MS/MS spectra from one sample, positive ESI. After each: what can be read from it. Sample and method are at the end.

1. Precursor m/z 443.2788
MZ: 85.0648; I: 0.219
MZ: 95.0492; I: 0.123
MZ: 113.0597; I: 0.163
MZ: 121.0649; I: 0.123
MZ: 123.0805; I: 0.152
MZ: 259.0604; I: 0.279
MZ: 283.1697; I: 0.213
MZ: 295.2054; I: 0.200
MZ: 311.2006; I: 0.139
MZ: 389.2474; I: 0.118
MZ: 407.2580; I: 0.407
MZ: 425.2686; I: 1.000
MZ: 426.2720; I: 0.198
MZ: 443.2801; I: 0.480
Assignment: Composition C27H39O5+; not identified further. (p = 1.00). Observed at 4.2 min.
Peak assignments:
443.2801: C27H39O5+ precursor
425.2686: C27H37O4+ (loss of H2O)
407.2580: C27H35O3+ (loss of 2 H2O)
389.2474: C27H33O2+ (loss of 3 H2O)
311.2006: C21H27O2+ (loss of C6H12O3)
295.2054: C21H27O+ (loss of C6H12O4)
283.1697: C19H23O2+ (loss of C8H16O3)
259.0604: C14H11O5+ (loss of C13H28)
123.0805: C8H11O+
121.0649: C8H9O+
113.0597: C6H9O2+
95.0492: C6H7O+
85.0648: C5H9O+

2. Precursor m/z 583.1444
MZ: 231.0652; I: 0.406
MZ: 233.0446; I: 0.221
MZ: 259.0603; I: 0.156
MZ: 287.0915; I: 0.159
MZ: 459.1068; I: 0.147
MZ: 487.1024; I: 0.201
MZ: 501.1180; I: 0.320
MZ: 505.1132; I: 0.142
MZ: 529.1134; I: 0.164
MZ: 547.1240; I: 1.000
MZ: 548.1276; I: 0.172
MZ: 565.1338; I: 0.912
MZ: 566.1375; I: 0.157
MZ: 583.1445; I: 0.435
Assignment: Composition C29H27O13+; not identified further. (p = 0.99). Observed at 4.2 min.
Peak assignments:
583.1445: C29H27O13+ precursor
565.1338: C29H25O12+ (loss of H2O)
547.1240: C29H23O11+ (loss of 2 H2O)
529.1134: C29H21O10+ (loss of 3 H2O)
505.1132: C27H21O10+ (loss of C2H6O3)
501.1180: C28H21O9+ (loss of CH6O4)
487.1024: C27H19O9+ (loss of C2H8O4)
459.1068: C26H19O8+ (loss of C3H8O5)
287.0915: C16H15O5+
259.0603: C14H11O5+
233.0446: C12H9O5+
231.0652: C13H11O4+

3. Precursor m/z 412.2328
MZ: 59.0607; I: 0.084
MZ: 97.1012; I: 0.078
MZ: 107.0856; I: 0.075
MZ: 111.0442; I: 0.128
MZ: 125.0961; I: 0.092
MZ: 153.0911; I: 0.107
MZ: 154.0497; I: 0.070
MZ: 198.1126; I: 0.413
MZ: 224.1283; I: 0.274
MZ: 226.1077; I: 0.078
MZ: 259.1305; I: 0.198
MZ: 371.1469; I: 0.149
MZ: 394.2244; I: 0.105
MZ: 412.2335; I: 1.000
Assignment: Composition C21H34NO7+; not identified further. (p = 0.93). Observed at 4.2 min.
Peak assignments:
412.2335: C21H34NO7+ precursor
226.1077: C11H16NO4+ (loss of C10H18O3)
224.1283: C12H18NO3+ (loss of C9H16O4)
198.1126: C10H16NO3+
154.0497: C7H8NO3+
153.0911: C9H13O2+
125.0961: C8H13O+
111.0442: C6H7O2+
107.0856: C8H11+
97.1012: C7H13+

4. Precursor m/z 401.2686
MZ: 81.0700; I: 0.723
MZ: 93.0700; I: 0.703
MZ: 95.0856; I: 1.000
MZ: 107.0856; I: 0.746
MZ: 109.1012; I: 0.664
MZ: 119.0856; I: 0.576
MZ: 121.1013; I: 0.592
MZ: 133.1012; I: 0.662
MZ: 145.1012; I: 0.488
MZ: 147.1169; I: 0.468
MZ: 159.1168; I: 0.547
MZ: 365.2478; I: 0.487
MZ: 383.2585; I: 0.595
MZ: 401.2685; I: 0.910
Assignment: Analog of terpestacin (CC1=CCC2(C)C(=O)C(=O)C(=C(C)CO)C2CCC(C)C(O)CCC(C)=CCC1); mass difference -2.0157, -H2. (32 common, 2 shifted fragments) So [M+H]+ of C25H36O4. Suggests two fewer hydrogens (one more ring or double bond). Treat the relationship as a lead only. Observed at 4.2 min.
Peak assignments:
401.2685: C25H37O4+ precursor
383.2585: C25H35O3+ (loss of H2O)
365.2478: C25H33O2+ (loss of 2 H2O)
159.1168: C12H15+
147.1169: C11H15+
145.1012: C11H13+
133.1012: C10H13+
121.1013: C9H13+
119.0856: C9H11+
109.1012: C8H13+
107.0856: C8H11+
95.0856: C7H11+
93.0700: C7H9+
81.0700: C6H9+

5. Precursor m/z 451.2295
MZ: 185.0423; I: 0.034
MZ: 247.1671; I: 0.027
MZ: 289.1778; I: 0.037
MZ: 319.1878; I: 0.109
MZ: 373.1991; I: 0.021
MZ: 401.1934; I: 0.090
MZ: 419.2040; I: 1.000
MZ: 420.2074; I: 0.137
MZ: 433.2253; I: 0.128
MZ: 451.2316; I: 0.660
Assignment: C22H36NaO8+; most likely C22H36O8 as [M+Na]+. No structure assigned. (p = 0.98). Observed at 4.2 min.
Peak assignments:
451.2316: C22H36NaO8+ precursor
419.2040: C21H32NaO7+ (loss of CH4O)
319.1878: C17H28NaO4+ (loss of C5H8O4)

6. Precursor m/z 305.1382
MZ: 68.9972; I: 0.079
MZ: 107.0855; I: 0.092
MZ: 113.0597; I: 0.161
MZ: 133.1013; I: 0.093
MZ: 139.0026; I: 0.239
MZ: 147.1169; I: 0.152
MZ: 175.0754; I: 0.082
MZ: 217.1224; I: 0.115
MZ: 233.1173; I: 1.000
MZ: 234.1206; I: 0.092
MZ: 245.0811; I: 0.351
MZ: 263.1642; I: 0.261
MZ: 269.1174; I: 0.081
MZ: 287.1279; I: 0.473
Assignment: Composition C17H21O5+; not identified further. (p = 0.99). Observed at 4.2 min.
Peak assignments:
287.1279: C17H19O4+ (loss of H2O)
269.1174: C17H17O3+ (loss of 2 H2O)
245.0811: C14H13O4+ (loss of C3H8O)
233.1173: C14H17O3+ (loss of C3H4O2)
217.1224: C14H17O2+ (loss of C3H4O3)
175.0754: C11H11O2+ (loss of C6H10O3)
147.1169: C11H15+ (loss of C6H6O5)
133.1013: C10H13+ (loss of C7H8O5)
113.0597: C6H9O2+ (loss of C11H12O3)
107.0855: C8H11+ (loss of C9H10O5)
68.9972: C3HO2+

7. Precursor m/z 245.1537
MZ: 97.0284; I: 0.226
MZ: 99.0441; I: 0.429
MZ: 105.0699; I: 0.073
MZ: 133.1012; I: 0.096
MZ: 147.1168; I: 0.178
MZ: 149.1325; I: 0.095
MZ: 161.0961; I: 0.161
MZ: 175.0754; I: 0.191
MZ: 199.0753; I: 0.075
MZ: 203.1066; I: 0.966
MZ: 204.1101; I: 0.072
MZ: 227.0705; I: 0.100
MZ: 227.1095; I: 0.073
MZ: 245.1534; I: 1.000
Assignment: Composition C16H21O2+; not identified further. (p = 0.98). Observed at 4.2 min.
Peak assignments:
245.1534: C16H21O2+ precursor
203.1066: C13H15O2+ (loss of C3H6)
175.0754: C11H11O2+ (loss of C5H10)
161.0961: C11H13O+ (loss of C5H8O)
149.1325: C11H17+ (loss of C5H4O2)
147.1168: C11H15+ (loss of C5H6O2)
133.1012: C10H13+ (loss of C6H8O2)
105.0699: C8H9+ (loss of C8H12O2)
99.0441: C5H7O2+ (loss of C11H14)
97.0284: C5H5O2+ (loss of C11H16)

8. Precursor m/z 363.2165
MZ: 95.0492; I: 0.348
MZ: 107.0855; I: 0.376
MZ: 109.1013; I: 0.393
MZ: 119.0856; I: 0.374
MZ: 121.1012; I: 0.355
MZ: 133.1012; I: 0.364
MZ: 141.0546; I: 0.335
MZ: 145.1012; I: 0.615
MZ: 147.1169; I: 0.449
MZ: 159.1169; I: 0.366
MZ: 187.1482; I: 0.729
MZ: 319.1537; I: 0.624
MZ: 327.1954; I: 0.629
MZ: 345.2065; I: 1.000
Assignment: Composition C21H31O5+; not identified further. (p = 1.00). Observed at 4.2 min.
Peak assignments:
345.2065: C21H29O4+ (loss of H2O)
327.1954: C21H27O3+ (loss of 2 H2O)
319.1537: C18H23O5+ (loss of C3H8)
187.1482: C14H19+ (loss of C7H12O5)
159.1169: C12H15+
147.1169: C11H15+
145.1012: C11H13+
141.0546: C7H9O3+
133.1012: C10H13+
121.1012: C9H13+
119.0856: C9H11+
109.1013: C8H13+
107.0855: C8H11+
95.0492: C6H7O+

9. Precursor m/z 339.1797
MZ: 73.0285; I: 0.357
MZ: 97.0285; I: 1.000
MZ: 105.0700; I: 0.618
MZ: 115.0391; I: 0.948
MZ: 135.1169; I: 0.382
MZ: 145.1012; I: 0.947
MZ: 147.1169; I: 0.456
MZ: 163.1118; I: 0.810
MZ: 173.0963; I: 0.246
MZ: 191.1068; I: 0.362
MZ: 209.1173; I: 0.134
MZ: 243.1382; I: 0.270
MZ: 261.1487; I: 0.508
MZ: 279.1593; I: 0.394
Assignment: Composition C18H27O6+; not identified further. (p = 0.94). Observed at 4.2 min.
Peak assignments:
279.1593: C16H23O4+ (loss of C2H4O2)
261.1487: C16H21O3+ (loss of C2H6O3)
243.1382: C16H19O2+ (loss of C2H8O4)
209.1173: C12H17O3+ (loss of C6H10O3)
191.1068: C12H15O2+ (loss of C6H12O4)
173.0963: C12H13O+ (loss of C6H14O5)
163.1118: C11H15O+ (loss of C7H12O5)
147.1169: C11H15+ (loss of C7H12O6)
145.1012: C11H13+ (loss of C7H14O6)
135.1169: C10H15+
115.0391: C5H7O3+
105.0700: C8H9+
97.0285: C5H5O2+
73.0285: C3H5O2+

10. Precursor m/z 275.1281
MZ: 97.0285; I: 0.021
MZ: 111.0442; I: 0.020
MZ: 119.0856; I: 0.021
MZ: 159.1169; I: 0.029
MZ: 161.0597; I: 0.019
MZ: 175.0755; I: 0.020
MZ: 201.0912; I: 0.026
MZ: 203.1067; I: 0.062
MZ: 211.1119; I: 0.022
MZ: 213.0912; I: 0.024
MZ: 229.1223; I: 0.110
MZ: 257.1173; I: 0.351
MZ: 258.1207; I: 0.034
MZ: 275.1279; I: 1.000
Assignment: C16H19O4+; most likely C16H18O4 as [M+H]+. No structure assigned. (p = 0.84). Observed at 4.3 min.
Peak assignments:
275.1279: C16H19O4+ precursor
257.1173: C16H17O3+ (loss of H2O)
229.1223: C15H17O2+ (loss of CH2O2)
213.0912: C14H13O2+ (loss of C2H6O2)
211.1119: C15H15O+ (loss of CH2O2 + H2O)
203.1067: C13H15O2+ (loss of C3H4O2)
201.0912: C13H13O2+ (loss of C3H6O2)
175.0755: C11H11O2+ (loss of C5H8O2)
161.0597: C10H9O2+ (loss of C6H10O2)
159.1169: C12H15+ (loss of C4H4O4)
119.0856: C9H11+ (loss of C7H8O4)
111.0442: C6H7O2+ (loss of C10H12O2)
97.0285: C5H5O2+ (loss of C11H14O2)

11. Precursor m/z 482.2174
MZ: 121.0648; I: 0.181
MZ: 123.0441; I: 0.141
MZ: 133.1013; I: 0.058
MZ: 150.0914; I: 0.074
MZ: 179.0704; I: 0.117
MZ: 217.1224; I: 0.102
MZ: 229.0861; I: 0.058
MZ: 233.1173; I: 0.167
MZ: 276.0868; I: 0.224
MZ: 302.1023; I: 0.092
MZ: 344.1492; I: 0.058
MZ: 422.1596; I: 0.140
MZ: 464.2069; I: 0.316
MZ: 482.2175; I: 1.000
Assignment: Best ion formula, uncertain: C27H32NO7+. (p = 0.87). Observed at 4.3 min.
Peak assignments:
482.2175: C27H32NO7+ precursor
464.2069: C27H30NO6+ (loss of H2O)
422.1596: C24H24NO6+ (loss of C3H8O)
344.1492: C19H22NO5+ (loss of C8H10O2)
302.1023: C16H16NO5+ (loss of C11H16O2)
276.0868: C14H14NO5+
233.1173: C14H17O3+
229.0861: C14H13O3+
217.1224: C14H17O2+
179.0704: C10H11O3+
150.0914: C9H12NO+
133.1013: C10H13+
123.0441: C7H7O2+
121.0648: C8H9O+

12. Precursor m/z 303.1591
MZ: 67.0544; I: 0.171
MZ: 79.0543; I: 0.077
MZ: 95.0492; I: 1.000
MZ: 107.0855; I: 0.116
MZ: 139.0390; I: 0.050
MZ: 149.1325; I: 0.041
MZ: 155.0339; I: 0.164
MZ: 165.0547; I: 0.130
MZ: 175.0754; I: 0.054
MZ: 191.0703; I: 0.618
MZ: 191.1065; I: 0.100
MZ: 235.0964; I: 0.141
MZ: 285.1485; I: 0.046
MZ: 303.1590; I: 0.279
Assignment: Composition C18H23O4+; not identified further. (p = 1.00). Observed at 4.3 min.
Peak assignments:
303.1590: C18H23O4+ precursor
285.1485: C18H21O3+ (loss of H2O)
235.0964: C13H15O4+ (loss of C5H8)
191.1065: C12H15O2+ (loss of C6H8O2)
191.0703: C11H11O3+ (loss of C7H12O)
175.0754: C11H11O2+ (loss of C7H12O2)
165.0547: C9H9O3+ (loss of C9H14O)
155.0339: C7H7O4+ (loss of C11H16)
149.1325: C11H17+ (loss of C7H6O4)
139.0390: C7H7O3+ (loss of C11H16O)
107.0855: C8H11+ (loss of C10H12O4)
95.0492: C6H7O+
79.0543: C6H7+
67.0544: C5H7+

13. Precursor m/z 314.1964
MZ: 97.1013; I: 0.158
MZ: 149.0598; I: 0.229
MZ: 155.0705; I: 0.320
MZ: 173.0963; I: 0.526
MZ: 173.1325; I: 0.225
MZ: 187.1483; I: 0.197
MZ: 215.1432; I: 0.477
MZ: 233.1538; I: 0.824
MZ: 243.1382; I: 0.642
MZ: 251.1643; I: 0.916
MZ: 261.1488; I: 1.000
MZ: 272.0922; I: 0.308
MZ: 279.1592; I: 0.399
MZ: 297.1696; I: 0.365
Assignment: C16H28NO5+; most likely C16H24O5 as [M+NH4]+. No structure assigned. (p = 0.99). Observed at 4.3 min.
Peak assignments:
297.1696: C16H25O5+ (loss of NH3)
279.1592: C16H23O4+ (loss of H2O + NH3)
261.1488: C16H21O3+ (loss of 2 H2O + NH3)
251.1643: C15H23O3+ (loss of CH5NO2)
243.1382: C16H19O2+ (loss of H9NO3)
233.1538: C15H21O2+ (loss of CH7NO3)
215.1432: C15H19O+ (loss of CH9NO4)
187.1483: C14H19+ (loss of C2H9NO5)
173.1325: C13H17+ (loss of C3H11NO5)
155.0705: C8H11O3+ (loss of C8H17NO2)
149.0598: C9H9O2+ (loss of C7H19NO3)
97.1013: C7H13+

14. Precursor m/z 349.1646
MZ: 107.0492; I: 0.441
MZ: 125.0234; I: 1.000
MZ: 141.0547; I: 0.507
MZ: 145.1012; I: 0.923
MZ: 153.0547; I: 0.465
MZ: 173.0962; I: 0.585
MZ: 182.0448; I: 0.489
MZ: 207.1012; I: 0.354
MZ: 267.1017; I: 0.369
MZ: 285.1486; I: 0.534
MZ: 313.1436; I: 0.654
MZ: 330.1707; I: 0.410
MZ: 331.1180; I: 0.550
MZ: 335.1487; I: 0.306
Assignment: C19H25O6+; most likely C19H24O6 as [M+H]+. No structure assigned. (p = 0.82). Observed at 4.3 min.
Peak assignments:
335.1487: C18H23O6+ (loss of CH2)
313.1436: C19H21O4+ (loss of 2 H2O)
285.1486: C18H21O3+ (loss of CH2O2 + H2O)
267.1017: C17H15O3+ (loss of C2H10O3)
207.1012: C12H15O3+ (loss of C7H10O3)
173.0962: C12H13O+ (loss of C7H12O5)
153.0547: C8H9O3+ (loss of C11H16O3)
145.1012: C11H13+
141.0547: C7H9O3+
125.0234: C6H5O3+
107.0492: C7H7O+

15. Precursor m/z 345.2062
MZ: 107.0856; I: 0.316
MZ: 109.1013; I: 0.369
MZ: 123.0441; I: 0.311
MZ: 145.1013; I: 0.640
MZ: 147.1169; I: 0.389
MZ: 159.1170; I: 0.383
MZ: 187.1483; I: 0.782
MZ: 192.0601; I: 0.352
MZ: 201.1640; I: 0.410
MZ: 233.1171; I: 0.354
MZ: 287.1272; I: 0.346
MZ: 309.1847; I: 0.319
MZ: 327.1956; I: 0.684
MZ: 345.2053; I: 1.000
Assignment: Composition C21H29O4+; not identified further. (p = 1.00). Observed at 4.3 min.
Peak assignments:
345.2053: C21H29O4+ precursor
327.1956: C21H27O3+ (loss of H2O)
309.1847: C21H25O2+ (loss of 2 H2O)
287.1272: C17H19O4+ (loss of C4H10)
233.1171: C14H17O3+ (loss of C7H12O)
201.1640: C15H21+ (loss of C6H8O4)
187.1483: C14H19+ (loss of C7H10O4)
159.1170: C12H15+ (loss of C9H14O4)
147.1169: C11H15+ (loss of C10H14O4)
145.1013: C11H13+
123.0441: C7H7O2+
109.1013: C8H13+
107.0856: C8H11+

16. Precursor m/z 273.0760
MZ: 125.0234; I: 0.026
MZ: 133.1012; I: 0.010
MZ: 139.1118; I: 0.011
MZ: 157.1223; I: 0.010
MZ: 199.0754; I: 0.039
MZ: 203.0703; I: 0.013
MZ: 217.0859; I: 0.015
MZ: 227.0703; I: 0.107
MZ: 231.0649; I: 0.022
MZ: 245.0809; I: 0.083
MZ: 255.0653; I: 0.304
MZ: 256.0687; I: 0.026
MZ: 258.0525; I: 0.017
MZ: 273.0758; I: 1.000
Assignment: Composition C15H13O5+; not identified further. (p = 1.00). Observed at 4.3 min.
Peak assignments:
273.0758: C15H13O5+ precursor
255.0653: C15H11O4+ (loss of H2O)
245.0809: C14H13O4+ (loss of CO)
231.0649: C13H11O4+ (loss of C2H2O)
227.0703: C14H11O3+ (loss of CH2O2)
217.0859: C13H13O3+ (loss of C2O2)
203.0703: C12H11O3+ (loss of C3H2O2)
199.0754: C13H11O2+ (loss of C2H2O3)
125.0234: C6H5O3+ (loss of C9H8O2)

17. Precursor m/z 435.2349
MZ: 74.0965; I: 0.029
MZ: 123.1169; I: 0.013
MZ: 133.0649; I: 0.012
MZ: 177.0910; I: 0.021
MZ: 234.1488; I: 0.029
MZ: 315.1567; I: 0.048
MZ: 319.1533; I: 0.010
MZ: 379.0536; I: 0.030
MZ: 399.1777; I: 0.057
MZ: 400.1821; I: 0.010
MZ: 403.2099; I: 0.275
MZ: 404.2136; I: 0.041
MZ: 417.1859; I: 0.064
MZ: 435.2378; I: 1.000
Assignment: C22H36NaO7+; most likely C22H36O7 as [M+Na]+. No structure assigned. (p = 0.92). Observed at 4.3 min.
Peak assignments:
435.2378: C22H36NaO7+ precursor
403.2099: C21H32NaO6+ (loss of CH4O)
315.1567: C17H24NaO4+ (loss of C5H12O3)
177.0910: C11H13O2+
133.0649: C9H9O+
123.1169: C9H15+

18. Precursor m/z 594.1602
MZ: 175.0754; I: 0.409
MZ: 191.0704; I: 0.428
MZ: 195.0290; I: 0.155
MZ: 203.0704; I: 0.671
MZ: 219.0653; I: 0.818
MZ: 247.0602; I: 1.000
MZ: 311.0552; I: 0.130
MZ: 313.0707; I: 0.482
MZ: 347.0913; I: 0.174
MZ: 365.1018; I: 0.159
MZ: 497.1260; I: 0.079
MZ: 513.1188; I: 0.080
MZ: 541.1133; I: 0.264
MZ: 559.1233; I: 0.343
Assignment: C30H28NO12+; most likely C30H24O12 as [M+NH4]+. No structure assigned. (p = 0.98). Observed at 4.4 min.
Peak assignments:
559.1233: C30H23O11+ (loss of H2O + NH3)
541.1133: C30H21O10+ (loss of 2 H2O + NH3)
513.1188: C29H21O9+ (loss of CH7NO3)
365.1018: C21H17O6+
347.0913: C21H15O5+
313.0707: C17H13O6+
311.0552: C17H11O6+
247.0602: C13H11O5+
219.0653: C12H11O4+
203.0704: C12H11O3+
195.0290: C9H7O5+
191.0704: C11H11O3+
175.0754: C11H11O2+

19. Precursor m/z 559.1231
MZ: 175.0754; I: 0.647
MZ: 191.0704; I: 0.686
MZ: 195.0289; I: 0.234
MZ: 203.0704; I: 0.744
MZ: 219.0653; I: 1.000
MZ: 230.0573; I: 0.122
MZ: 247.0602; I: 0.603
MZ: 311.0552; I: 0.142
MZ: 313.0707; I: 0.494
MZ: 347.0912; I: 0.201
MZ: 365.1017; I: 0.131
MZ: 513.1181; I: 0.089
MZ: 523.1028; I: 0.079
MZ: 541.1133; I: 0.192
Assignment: Composition C30H23O11+; not identified further. (p = 0.95) Co-elutes with scan 18, which gives this ion as a fragment: possibly formed in the source. Observed at 4.4 min.
Peak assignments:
541.1133: C30H21O10+ (loss of H2O)
523.1028: C30H19O9+ (loss of 2 H2O)
513.1181: C29H21O9+ (loss of CH2O2)
365.1017: C21H17O6+ (loss of C9H6O5)
347.0912: C21H15O5+
313.0707: C17H13O6+
311.0552: C17H11O6+
247.0602: C13H11O5+
230.0573: C13H10O4+•
219.0653: C12H11O4+
203.0704: C12H11O3+
195.0289: C9H7O5+
191.0704: C11H11O3+
175.0754: C11H11O2+

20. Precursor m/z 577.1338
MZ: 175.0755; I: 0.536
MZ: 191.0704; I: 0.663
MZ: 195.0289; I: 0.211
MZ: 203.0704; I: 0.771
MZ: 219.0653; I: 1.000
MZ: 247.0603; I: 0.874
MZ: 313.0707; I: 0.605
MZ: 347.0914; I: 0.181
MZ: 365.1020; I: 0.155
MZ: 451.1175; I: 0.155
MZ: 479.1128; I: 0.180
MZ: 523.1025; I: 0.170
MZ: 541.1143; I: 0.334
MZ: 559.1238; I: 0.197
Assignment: C30H25O12+; most likely C30H24O12 as [M+H]+. No structure assigned. (p = 0.94). Observed at 4.4 min.
Peak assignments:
559.1238: C30H23O11+ (loss of H2O)
541.1143: C30H21O10+ (loss of 2 H2O)
523.1025: C30H19O9+ (loss of 3 H2O)
479.1128: C29H19O7+ (loss of CH6O5)
451.1175: C28H19O6+ (loss of C2H6O6)
365.1020: C21H17O6+
347.0914: C21H15O5+
313.0707: C17H13O6+
247.0603: C13H11O5+
219.0653: C12H11O4+
203.0704: C12H11O3+
195.0289: C9H7O5+
191.0704: C11H11O3+
175.0755: C11H11O2+

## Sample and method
Organism or sample type: Alternaria
MS platform: Q Exactive
Study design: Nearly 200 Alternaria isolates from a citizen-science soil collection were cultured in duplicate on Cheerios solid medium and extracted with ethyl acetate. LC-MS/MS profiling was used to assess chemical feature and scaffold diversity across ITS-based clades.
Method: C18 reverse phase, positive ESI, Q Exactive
Extract: ethyl acetate
Time: 3 weeks
Material: fungal culture extract
Study: Chemical and Genetic Fungal Diversity
Keywords: LCMS, ALTERNARIA
Accession: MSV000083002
